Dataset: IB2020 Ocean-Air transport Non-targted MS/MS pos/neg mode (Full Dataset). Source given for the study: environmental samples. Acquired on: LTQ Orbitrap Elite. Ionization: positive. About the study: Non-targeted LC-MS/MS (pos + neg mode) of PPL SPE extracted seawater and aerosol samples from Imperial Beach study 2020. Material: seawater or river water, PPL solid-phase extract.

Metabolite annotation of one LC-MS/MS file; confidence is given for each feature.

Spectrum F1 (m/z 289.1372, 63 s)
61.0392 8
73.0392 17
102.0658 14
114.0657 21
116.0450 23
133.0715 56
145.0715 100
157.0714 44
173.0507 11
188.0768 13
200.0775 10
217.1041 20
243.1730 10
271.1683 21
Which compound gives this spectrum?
Main product ions: 157.0714 C5H9N4O2+, 145.0715 C4H9N4O2+. Composition C8H17N8O4+; not identified further.

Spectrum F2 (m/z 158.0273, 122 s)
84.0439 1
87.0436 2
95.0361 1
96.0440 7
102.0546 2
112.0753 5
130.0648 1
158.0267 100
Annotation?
Assigned ions: 96.0440 C5H6NO+, 87.0436 C4H7O2+, 84.0439 C4H6NO+. Composition C6H8NO2S+; not identified further.
Candidates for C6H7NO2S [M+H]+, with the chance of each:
  0.36 2-methylsulfonylpyridine, CS(=O)(=O)c1ccccn1
  0.64 not listed

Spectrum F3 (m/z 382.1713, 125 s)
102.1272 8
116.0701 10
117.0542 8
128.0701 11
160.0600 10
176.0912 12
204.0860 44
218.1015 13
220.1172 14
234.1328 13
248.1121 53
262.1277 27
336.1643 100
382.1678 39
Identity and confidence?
Assigned ions: 336.1643 C14H26NO8+, 262.1277 C11H20NO6+, 248.1121 C10H18NO6+, 234.1328 C10H20NO5+, 220.1172 C9H18NO5+, 204.0860 C8H14NO5+. Composition C15H28NO10+; not identified further.
